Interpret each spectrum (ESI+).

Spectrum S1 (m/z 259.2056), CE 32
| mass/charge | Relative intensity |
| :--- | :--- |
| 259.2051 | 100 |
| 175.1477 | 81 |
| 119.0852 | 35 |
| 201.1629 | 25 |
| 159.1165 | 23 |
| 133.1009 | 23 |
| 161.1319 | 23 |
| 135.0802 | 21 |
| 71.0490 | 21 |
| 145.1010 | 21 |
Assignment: Ion formula C18H27O+; adduct and structure open. Likely class: Prenol lipids. Elutes at 5.6 min.
Peaks: 259.2051: C18H27O+ (precursor); 201.1629: C15H21+; 175.1477: C13H19+; 161.1319: C12H17+; 159.1165: C12H15+; 145.1010: C11H13+; 135.0802: C9H11O+; 133.1009: C10H13+; 119.0852: C9H11+; 71.0490: C4H7O+

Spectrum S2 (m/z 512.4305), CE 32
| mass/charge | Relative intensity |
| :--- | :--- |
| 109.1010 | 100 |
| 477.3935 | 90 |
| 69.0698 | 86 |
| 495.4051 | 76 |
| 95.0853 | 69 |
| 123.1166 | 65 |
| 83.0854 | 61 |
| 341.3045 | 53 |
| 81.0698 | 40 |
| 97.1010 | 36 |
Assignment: Ion formula C30H58NO5+; adduct and structure open. Elutes at 6.1 min.
Peaks: 495.4051: C30H55O5+; 477.3935: C30H53O4+; 341.3045: C21H41O3+; 109.1010: C8H13+; 97.1010: C7H13+; 95.0853: C7H11+; 83.0854: C6H11+; 81.0698: C6H9+; 69.0698: C5H9+

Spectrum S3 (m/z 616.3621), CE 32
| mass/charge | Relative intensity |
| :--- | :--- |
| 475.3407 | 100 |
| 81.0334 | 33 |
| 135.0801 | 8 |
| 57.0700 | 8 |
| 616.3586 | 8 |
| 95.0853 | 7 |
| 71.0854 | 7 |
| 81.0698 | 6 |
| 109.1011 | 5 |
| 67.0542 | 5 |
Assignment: Ion formula C31H55NO9P+; adduct and structure open. Likely class: Glycerophospholipids. Elutes at 5.7 min.
Peaks: 616.3586: C31H55NO9P+ (precursor); 475.3407: C29H47O5+; 135.0801: C9H11O+; 109.1011: C8H13+; 95.0853: C7H11+; 81.0698: C6H9+; 81.0334: C5H5O+; 71.0854: C5H11+; 67.0542: C5H7+; 57.0700: C4H9+

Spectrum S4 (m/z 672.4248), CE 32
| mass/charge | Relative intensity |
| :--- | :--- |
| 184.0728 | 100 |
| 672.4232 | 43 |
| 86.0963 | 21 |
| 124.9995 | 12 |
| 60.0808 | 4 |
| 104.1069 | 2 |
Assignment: Ion formula C35H63NO9P+; adduct and structure open. Likely class: Glycerophospholipids. Elutes at 5.9 min.
Peaks: 672.4232: C35H63NO9P+ (precursor); 184.0728: C5H15NO4P+; 124.9995: C2H6O4P+; 86.0963: C5H12N+; 60.0808: C3H10N+

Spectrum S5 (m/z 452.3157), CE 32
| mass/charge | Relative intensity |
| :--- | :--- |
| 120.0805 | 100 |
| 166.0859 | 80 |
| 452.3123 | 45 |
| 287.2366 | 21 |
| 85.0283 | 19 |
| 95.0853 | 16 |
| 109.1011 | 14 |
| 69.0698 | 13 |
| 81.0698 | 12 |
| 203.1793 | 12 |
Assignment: Ion C29H42NO3+, likely [M+H]+ of C29H41NO3; structure open. Likely class: Carboxylic acids and derivatives. Elutes at 6.1 min.
Peaks: 452.3123: C29H42NO3+ (precursor); 287.2366: C20H31O+; 203.1793: C15H23+; 166.0859: C9H12NO2+; 120.0805: C8H10N+; 109.1011: C8H13+; 95.0853: C7H11+; 85.0283: C4H5O2+; 81.0698: C6H9+; 69.0698: C5H9+

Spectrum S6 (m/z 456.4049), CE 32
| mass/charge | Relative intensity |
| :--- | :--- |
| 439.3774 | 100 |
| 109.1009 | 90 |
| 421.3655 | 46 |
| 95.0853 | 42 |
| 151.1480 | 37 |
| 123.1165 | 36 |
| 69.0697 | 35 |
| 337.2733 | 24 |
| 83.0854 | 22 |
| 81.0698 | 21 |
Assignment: Ion formula C27H54NO4+; adduct and structure open. Elutes at 5.9 min.
Peaks: 439.3774: C27H51O4+; 421.3655: C27H49O3+; 151.1480: C11H19+; 109.1009: C8H13+; 95.0853: C7H11+; 83.0854: C6H11+; 81.0698: C6H9+; 69.0697: C5H9+

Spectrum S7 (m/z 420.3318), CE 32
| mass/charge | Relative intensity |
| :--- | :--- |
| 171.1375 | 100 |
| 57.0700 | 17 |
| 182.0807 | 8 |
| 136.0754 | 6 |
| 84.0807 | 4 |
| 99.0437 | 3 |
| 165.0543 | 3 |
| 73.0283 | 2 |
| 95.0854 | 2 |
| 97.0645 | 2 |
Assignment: Ion formula C22H46NO6+; adduct and structure open. Elutes at 5.7 min.
Peaks: 182.0807: C9H12NO3+; 171.1375: C10H19O2+; 57.0700: C4H9+

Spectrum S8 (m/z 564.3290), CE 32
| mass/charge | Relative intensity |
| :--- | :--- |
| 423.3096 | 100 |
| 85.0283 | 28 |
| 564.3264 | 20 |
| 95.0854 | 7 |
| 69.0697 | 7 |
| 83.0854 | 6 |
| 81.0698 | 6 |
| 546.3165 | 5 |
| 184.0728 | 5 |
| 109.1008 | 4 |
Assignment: Ion formula C27H51NO9P+; adduct and structure open. Likely class: Glycerophospholipids. Elutes at 5.6 min.
Peaks: 564.3264: C27H51NO9P+ (precursor); 546.3165: C27H49NO8P+; 423.3096: C25H43O5+; 184.0728: C5H15NO4P+; 109.1008: C8H13+; 95.0854: C7H11+; 85.0283: C4H5O2+; 83.0854: C6H11+; 81.0698: C6H9+; 69.0697: C5H9+

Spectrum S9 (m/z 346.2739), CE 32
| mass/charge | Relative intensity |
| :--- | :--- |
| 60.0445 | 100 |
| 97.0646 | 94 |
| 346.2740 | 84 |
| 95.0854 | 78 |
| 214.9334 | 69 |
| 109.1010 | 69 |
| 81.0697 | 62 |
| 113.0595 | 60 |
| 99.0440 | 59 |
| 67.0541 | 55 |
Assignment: Ion formula C22H36NO2+; adduct and structure open. Elutes at 6.1 min.
Peaks: 346.2740: C22H36NO2+ (precursor); 113.0595: C6H9O2+; 109.1010: C8H13+; 99.0440: C5H7O2+; 97.0646: C6H9O+; 95.0854: C7H11+; 81.0697: C6H9+; 67.0541: C5H7+; 60.0445: C2H6NO+

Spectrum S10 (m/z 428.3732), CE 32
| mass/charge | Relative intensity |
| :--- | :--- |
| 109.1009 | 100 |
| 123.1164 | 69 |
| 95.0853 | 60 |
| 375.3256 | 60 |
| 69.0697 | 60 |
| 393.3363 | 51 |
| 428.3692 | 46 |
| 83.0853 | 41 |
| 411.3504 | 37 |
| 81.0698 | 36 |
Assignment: Ion C25H50NO4+, likely [M+NH4]+ of C25H46O4; structure open. Elutes at 5.6 min.
Peaks: 428.3692: C25H50NO4+ (precursor); 393.3363: C25H45O3+; 375.3256: C25H43O2+; 109.1009: C8H13+; 95.0853: C7H11+; 83.0853: C6H11+; 81.0698: C6H9+; 69.0697: C5H9+
Ranked candidates for C25H46O4 [M+NH4]+: CCCCCCCCCCCCCCCCCC1(C)CC2(C)OC(=O)CC2OO1 (in silico) 9%; CCC1OC(=O)C(C)C(C)C(C)C(C)C(C)(C)CC(C)C(=O)C(C)C(O)C1(C)C 4%; not listed 87%

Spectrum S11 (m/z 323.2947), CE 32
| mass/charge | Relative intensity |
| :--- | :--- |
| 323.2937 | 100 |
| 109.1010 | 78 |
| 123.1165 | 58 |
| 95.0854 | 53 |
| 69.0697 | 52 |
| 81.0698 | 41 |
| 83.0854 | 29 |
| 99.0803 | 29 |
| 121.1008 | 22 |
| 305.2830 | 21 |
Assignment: Ion formula C21H39O2+; adduct and structure open. Elutes at 5.7 min.
Peaks: 323.2937: C21H39O2+ (precursor); 305.2830: C21H37O+; 109.1010: C8H13+; 99.0803: C6H11O+; 95.0854: C7H11+; 83.0854: C6H11+; 81.0698: C6H9+; 69.0697: C5H9+

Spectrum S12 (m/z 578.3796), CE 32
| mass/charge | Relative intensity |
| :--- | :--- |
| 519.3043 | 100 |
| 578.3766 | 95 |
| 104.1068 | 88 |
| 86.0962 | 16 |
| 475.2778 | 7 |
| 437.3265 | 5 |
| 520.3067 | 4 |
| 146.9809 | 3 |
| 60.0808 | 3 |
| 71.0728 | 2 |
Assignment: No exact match. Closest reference: LPC O-18:0 ([M+Na]+ 532.3737), shifted by +46.0055 (+CH2O2). Likely C27H58NO8P, observed as [M+Na]+. The formula is firmer than the structure. Elutes at 5.9 min.
Peaks: 578.3766: C27H58NNaO8P+ (precursor); 519.3043: C24H49NaO8P+; 146.9809: C2H5NaO4P+; 104.1068: C5H14NO+; 86.0962: C5H12N+; 60.0808: C3H10N+

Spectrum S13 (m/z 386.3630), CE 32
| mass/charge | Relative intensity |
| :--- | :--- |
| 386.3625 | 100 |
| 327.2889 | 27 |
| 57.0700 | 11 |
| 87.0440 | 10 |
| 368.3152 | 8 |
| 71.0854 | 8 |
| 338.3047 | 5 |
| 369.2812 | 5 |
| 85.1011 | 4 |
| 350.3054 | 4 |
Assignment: Ion formula C23H48NO3+; adduct and structure open. Elutes at 5.9 min.
Peaks: 386.3625: C23H48NO3+ (precursor); 338.3047: C21H40NO2+; 327.2889: C20H39O3+; 87.0440: C4H7O2+; 85.1011: C6H13+; 71.0854: C5H11+; 57.0700: C4H9+

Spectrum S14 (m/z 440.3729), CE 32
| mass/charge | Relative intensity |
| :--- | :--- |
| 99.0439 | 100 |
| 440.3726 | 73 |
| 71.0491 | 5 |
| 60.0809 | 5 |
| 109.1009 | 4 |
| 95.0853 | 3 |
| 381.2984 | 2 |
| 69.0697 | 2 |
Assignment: Ion formula C26H50NO4+; adduct and structure open. Likely class: Fatty Acyls. Elutes at 5.5 min.
Peaks: 440.3726: C26H50NO4+ (precursor); 99.0439: C5H7O2+; 71.0491: C4H7O+; 60.0809: C3H10N+

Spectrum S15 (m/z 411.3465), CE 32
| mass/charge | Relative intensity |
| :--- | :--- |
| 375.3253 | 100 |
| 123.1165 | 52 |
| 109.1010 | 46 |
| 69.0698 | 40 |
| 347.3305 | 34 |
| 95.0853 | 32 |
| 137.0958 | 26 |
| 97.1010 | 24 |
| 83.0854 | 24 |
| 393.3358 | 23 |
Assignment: Best ion formula, uncertain: C25H47O4+. Elutes at 5.6 min.
Peaks: 393.3358: C25H45O3+; 375.3253: C25H43O2+; 347.3305: C24H43O+; 137.0958: C9H13O+; 109.1010: C8H13+; 97.1010: C7H13+; 95.0853: C7H11+; 83.0854: C6H11+; 69.0698: C5H9+

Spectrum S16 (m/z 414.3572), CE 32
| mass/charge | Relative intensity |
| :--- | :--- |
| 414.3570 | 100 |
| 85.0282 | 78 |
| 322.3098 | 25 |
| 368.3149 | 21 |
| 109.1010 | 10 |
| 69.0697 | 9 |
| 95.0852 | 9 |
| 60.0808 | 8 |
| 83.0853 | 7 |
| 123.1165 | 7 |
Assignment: Lipid: CAR 17:0 (C24H47NO4, [M+H]+). Elutes at 5.6 min.
Peaks: 414.3570: C24H48NO4+ (precursor); 368.3149: C22H42NO3+; 322.3098: C21H40NO+; 109.1010: C8H13+; 95.0852: C7H11+; 85.0282: C4H5O2+; 83.0853: C6H11+; 69.0697: C5H9+; 60.0808: C3H10N+

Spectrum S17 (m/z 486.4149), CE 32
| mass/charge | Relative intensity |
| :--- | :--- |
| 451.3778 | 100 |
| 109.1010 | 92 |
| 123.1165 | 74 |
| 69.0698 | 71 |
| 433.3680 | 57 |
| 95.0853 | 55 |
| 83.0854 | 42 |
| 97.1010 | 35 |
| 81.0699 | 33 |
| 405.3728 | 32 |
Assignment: Ion C28H56NO5+, likely [M+NH4]+ of C28H52O5; structure open. Elutes at 6.0 min.
Peaks: 451.3778: C28H51O4+; 433.3680: C28H49O3+; 405.3728: C27H49O2+; 109.1010: C8H13+; 97.1010: C7H13+; 95.0853: C7H11+; 83.0854: C6H11+; 81.0699: C6H9+; 69.0698: C5H9+

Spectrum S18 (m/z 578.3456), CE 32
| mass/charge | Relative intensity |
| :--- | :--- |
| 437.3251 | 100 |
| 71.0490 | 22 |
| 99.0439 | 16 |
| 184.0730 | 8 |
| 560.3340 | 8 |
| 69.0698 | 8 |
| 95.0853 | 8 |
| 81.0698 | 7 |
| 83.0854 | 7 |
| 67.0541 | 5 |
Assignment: Ion formula C28H53NO9P+; adduct and structure open. Likely class: Glycerophospholipids. Elutes at 5.7 min.
Peaks: 560.3340: C28H51NO8P+; 437.3251: C26H45O5+; 184.0730: C5H15NO4P+; 99.0439: C5H7O2+; 95.0853: C7H11+; 83.0854: C6H11+; 81.0698: C6H9+; 71.0490: C4H7O+; 69.0698: C5H9+; 67.0541: C5H7+

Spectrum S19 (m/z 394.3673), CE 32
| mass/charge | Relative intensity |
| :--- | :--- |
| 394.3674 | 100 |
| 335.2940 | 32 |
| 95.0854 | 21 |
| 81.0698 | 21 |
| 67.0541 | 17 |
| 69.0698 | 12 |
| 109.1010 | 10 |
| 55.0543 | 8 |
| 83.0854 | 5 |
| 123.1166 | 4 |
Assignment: Ion C25H48NO2+, likely [M]+ of C25H48NO2; structure open. Elutes at 5.6 min.
Peaks: 394.3674: C25H48NO2+ (precursor); 335.2940: C22H39O2+; 109.1010: C8H13+; 95.0854: C7H11+; 83.0854: C6H11+; 81.0698: C6H9+; 69.0698: C5H9+; 67.0541: C5H7+; 55.0543: C4H7+

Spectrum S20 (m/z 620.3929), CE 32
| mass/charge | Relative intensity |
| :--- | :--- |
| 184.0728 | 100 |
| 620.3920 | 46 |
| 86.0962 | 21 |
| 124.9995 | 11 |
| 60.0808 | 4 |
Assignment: Ion formula C31H59NO9P+; adduct and structure open. Likely class: Glycerophospholipids. Elutes at 5.5 min.
Peaks: 620.3920: C31H59NO9P+ (precursor); 184.0728: C5H15NO4P+; 124.9995: C2H6O4P+; 86.0962: C5H12N+; 60.0808: C3H10N+

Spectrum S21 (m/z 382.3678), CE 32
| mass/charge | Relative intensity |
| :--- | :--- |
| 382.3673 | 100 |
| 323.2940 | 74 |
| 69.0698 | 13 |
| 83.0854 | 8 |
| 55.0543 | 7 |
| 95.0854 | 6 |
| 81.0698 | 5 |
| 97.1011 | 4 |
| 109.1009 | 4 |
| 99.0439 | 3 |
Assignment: Ion C24H48NO2+, likely [M]+ of C24H48NO2; structure open. Elutes at 5.8 min.
Peaks: 382.3673: C24H48NO2+ (precursor); 323.2940: C21H39O2+; 109.1009: C8H13+; 99.0439: C5H7O2+; 97.1011: C7H13+; 95.0854: C7H11+; 83.0854: C6H11+; 81.0698: C6H9+; 69.0698: C5H9+; 55.0543: C4H7+

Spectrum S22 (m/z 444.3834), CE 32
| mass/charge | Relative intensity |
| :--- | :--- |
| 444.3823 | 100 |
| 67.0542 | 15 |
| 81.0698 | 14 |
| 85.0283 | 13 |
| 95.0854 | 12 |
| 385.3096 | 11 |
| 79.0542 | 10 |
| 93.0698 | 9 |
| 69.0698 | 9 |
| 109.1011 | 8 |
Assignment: Ion formula C29H50NO2+; adduct and structure open. Elutes at 5.5 min.
Peaks: 444.3823: C29H50NO2+ (precursor); 385.3096: C26H41O2+; 109.1011: C8H13+; 95.0854: C7H11+; 93.0698: C7H9+; 85.0283: C4H5O2+; 81.0698: C6H9+; 79.0542: C6H7+; 69.0698: C5H9+; 67.0542: C5H7+

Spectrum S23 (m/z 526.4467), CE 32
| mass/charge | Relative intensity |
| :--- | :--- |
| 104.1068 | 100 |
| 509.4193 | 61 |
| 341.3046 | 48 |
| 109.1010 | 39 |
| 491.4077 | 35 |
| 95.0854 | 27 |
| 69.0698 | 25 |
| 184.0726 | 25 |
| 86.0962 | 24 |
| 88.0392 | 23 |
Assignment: Best ion formula, uncertain: C31H60NO5+. Elutes at 6.0 min.
Peaks: 509.4193: C31H57O5+; 491.4077: C31H55O4+; 341.3046: C21H41O3+; 184.0726: C9H12O4+•; 109.1010: C8H13+; 95.0854: C7H11+; 69.0698: C5H9+

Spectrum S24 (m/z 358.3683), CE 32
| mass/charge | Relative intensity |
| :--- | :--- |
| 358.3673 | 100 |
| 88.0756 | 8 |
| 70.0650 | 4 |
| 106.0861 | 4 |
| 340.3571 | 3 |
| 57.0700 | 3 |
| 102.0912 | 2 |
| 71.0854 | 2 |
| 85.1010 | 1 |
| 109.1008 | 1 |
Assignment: Ion formula C22H48NO2+; adduct and structure open. Elutes at 5.9 min.
Peaks: 358.3673: C22H48NO2+ (precursor); 340.3571: C22H46NO+; 109.1008: C8H13+; 85.1010: C6H13+; 71.0854: C5H11+; 57.0700: C4H9+

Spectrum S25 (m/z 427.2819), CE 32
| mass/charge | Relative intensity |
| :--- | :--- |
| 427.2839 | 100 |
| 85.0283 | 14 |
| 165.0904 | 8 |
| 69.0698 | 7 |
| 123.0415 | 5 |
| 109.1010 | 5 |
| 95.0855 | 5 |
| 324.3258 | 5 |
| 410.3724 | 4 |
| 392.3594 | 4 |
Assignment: Ion C25H40NaO4+, likely [M+Na]+ of C25H40O4; structure open. Another ion of the same compound would help confirm this. Elutes at 5.9 min.
Peaks: 427.2839: C25H40NaO4+ (precursor); 165.0904: C10H13O2+; 123.0415: C5H8NaO2+; 109.1010: C8H13+; 95.0855: C7H11+; 85.0283: C4H5O2+; 69.0698: C5H9+

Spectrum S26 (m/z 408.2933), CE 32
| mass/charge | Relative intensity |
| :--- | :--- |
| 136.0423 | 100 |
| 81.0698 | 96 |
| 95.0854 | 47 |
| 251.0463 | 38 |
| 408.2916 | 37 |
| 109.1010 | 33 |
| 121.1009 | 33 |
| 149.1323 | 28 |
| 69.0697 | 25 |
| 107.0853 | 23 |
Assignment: Ion C24H42NO2S+, likely [M+H]+ of C24H41NO2S; structure open. Likely class: Prenol lipids. Elutes at 5.9 min.
Peaks: 408.2916: C24H42NO2S+ (precursor); 149.1323: C11H17+; 136.0423: C4H10NO2S+; 109.1010: C8H13+; 107.0853: C8H11+; 95.0854: C7H11+; 81.0698: C6H9+; 69.0697: C5H9+
Ranked candidates for C24H41NO2S [M+H]+: COC(=O)C(N)CSCC=C(C)CCC=C(C)CCC=C(C)CCC=C(C)C 37%; COC(=O)C(CS)NCC=C(C)CCC=C(C)CCC=C(C)CCC=C(C)C 4%; COC(=O)C(N)CSC(C=C(C)CCC=C(C)C)CC=C(C)CCC=C(C)C 3%; not listed 56%

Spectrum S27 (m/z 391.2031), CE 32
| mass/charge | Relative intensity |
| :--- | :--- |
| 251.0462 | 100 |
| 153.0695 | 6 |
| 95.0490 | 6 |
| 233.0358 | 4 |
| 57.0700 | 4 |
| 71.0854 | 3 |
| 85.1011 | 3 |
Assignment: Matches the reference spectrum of Isodecyl diphenyl phosphate. Formula C22H31O4P, ion [M+H]+, structure c1ccccc1OP(=O)(OCCCCCCCC(C)C)Oc1ccccc1. Elutes at 6.0 min.
Peaks: 251.0462: C12H12O4P+; 233.0358: C12H10O3P+; 153.0695: C12H9+; 95.0490: C6H7O+; 85.1011: C6H13+; 71.0854: C5H11+; 57.0700: C4H9+

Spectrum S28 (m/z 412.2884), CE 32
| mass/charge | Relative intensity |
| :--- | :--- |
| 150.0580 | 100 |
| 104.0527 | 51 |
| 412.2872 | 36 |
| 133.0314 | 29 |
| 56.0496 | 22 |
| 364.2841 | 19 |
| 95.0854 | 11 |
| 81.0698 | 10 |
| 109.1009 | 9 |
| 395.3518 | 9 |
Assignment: [M+H]+ of FA 18:2 amide of methionine, C23H41NO3S; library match, given at the level the spectrum supports. The chain is known only by its carbons and double bonds. Elutes at 5.8 min.
Peaks: 412.2872: C23H42NO3S+ (precursor); 364.2841: C22H38NO3+; 150.0580: C5H12NO2S+; 133.0314: C5H9O2S+; 109.1009: C8H13+; 104.0527: C4H10NS+; 95.0854: C7H11+; 81.0698: C6H9+; 56.0496: C3H6N+

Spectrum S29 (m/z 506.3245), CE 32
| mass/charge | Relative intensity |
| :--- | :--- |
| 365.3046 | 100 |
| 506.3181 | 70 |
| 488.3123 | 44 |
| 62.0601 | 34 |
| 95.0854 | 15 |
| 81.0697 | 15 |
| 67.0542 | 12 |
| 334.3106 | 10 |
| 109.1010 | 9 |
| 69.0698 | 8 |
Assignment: Lipid: LPE 20:2 (C25H48NO7P, [M+H]+). Elutes at 5.8 min.
Peaks: 506.3181: C25H49NO7P+ (precursor); 488.3123: C25H47NO6P+; 365.3046: C23H41O3+; 334.3106: C22H40NO+; 109.1010: C8H13+; 95.0854: C7H11+; 81.0697: C6H9+; 69.0698: C5H9+; 67.0542: C5H7+; 62.0601: C2H8NO+

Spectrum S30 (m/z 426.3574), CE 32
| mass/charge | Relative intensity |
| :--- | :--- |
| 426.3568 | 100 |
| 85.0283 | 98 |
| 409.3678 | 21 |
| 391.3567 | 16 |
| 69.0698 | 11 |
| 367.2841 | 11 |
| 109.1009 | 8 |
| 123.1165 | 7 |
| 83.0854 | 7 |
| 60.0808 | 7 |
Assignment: Fragments are those of a acylcarnitine. Mass fits CAR 18:1, C25H47NO4, as [M+H]+. The chain is known only by its carbons and double bonds. Elutes at 5.9 min.
Peaks: 426.3568: C25H48NO4+ (precursor); 367.2841: C22H39O4+; 109.1009: C8H13+; 85.0283: C4H5O2+; 83.0854: C6H11+; 69.0698: C5H9+; 60.0808: C3H10N+

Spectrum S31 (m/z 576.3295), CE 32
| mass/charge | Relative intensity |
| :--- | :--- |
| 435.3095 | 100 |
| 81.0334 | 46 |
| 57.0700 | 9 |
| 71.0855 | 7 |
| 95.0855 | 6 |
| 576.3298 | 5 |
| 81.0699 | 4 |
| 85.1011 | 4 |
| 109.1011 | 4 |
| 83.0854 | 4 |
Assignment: Ion formula C28H51NO9P+; adduct and structure open. Likely class: Glycerophospholipids. Elutes at 5.5 min.
Peaks: 576.3298: C28H51NO9P+ (precursor); 435.3095: C26H43O5+; 95.0855: C7H11+; 85.1011: C6H13+; 81.0699: C6H9+; 81.0334: C5H5O+; 71.0855: C5H11+; 57.0700: C4H9+

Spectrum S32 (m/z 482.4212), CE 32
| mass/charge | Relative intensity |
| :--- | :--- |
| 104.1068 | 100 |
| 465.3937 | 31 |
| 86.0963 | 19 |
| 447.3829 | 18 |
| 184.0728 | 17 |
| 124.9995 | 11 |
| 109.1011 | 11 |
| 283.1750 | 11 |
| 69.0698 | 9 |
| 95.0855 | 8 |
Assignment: Ion formula C29H56NO4+; adduct and structure open. Elutes at 5.8 min.
Peaks: 465.3937: C29H53O4+; 447.3829: C29H51O3+; 184.0728: C9H12O4+•; 109.1011: C8H13+; 95.0855: C7H11+; 69.0698: C5H9+

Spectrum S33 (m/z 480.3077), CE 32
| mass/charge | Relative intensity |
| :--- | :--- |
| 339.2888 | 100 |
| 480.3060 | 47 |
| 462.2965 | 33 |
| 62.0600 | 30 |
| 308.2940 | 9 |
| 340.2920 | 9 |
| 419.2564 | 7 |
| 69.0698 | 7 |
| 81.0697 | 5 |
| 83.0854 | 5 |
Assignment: Level 3: LPE 18:1 | C23H46NO7P | [M+H]+. Elutes at 5.6 min.
Peaks: 480.3060: C23H47NO7P+ (precursor); 462.2965: C23H45NO6P+; 419.2564: C21H40O6P+; 339.2888: C21H39O3+; 308.2940: C20H38NO+; 83.0854: C6H11+; 81.0697: C6H9+; 69.0698: C5H9+; 62.0600: C2H8NO+

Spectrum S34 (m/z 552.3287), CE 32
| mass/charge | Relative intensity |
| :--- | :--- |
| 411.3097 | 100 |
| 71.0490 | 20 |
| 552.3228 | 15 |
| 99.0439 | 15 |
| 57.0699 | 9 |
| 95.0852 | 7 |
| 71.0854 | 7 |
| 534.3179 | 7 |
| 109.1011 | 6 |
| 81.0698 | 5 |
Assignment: Ion formula C26H51NO9P+; adduct and structure open. Likely class: Glycerophospholipids. Elutes at 5.5 min.
Peaks: 552.3228: C26H51NO9P+ (precursor); 534.3179: C26H49NO8P+; 411.3097: C24H43O5+; 109.1011: C8H13+; 99.0439: C5H7O2+; 95.0852: C7H11+; 81.0698: C6H9+; 71.0854: C5H11+; 71.0490: C4H7O+; 57.0699: C4H9+

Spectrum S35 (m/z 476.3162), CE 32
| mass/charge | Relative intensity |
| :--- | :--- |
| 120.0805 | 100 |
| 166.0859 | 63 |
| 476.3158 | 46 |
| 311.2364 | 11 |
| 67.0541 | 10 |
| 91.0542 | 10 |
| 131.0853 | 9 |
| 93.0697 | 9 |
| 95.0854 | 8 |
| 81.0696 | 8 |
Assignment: Ion C31H42NO3+, likely [M+H]+ of C31H41NO3; structure open. Elutes at 5.9 min.
Peaks: 476.3158: C31H42NO3+ (precursor); 311.2364: C22H31O+; 166.0859: C9H12NO2+; 131.0853: C10H11+; 120.0805: C8H10N+; 95.0854: C7H11+; 93.0697: C7H9+; 91.0542: C7H7+; 81.0696: C6H9+; 67.0541: C5H7+

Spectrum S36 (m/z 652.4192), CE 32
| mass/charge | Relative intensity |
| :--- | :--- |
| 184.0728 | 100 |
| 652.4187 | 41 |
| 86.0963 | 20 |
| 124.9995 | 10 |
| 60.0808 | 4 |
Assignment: Ion formula C32H63NO10P+; adduct and structure open. Likely class: Glycerophospholipids. Elutes at 5.5 min.
Peaks: 652.4187: C32H63NO10P+ (precursor); 184.0728: C5H15NO4P+; 124.9995: C2H6O4P+; 86.0963: C5H12N+

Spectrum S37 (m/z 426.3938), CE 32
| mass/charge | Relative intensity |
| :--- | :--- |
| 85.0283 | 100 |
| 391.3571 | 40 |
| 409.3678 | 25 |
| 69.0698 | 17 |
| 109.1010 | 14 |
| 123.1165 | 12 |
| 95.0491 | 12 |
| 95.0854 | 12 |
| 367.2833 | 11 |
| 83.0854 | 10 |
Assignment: Ion formula C26H52NO3+; adduct and structure open. Elutes at 5.8 min.
Peaks: 409.3678: C26H49O3+; 391.3571: C26H47O2+; 109.1010: C8H13+; 95.0854: C7H11+; 95.0491: C6H7O+; 85.0283: C4H5O2+; 83.0854: C6H11+; 69.0698: C5H9+

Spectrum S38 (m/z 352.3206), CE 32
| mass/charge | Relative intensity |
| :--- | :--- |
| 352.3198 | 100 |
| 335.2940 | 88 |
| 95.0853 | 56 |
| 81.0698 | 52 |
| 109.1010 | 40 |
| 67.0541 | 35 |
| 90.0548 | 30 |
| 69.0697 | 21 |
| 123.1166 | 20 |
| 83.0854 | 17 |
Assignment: Ion formula C22H42NO2+; adduct and structure open. Likely class: Fatty Acyls. Elutes at 5.5 min.
Peaks: 352.3198: C22H42NO2+ (precursor); 335.2940: C22H39O2+; 109.1010: C8H13+; 95.0853: C7H11+; 83.0854: C6H11+; 81.0698: C6H9+; 69.0697: C5H9+; 67.0541: C5H7+

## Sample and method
Sample origin: Mus musculus
Mass spectrometer: Thermo Q Exactive HF hybrid Orbitrap
Medium: standard chow diet
Material: liver
Data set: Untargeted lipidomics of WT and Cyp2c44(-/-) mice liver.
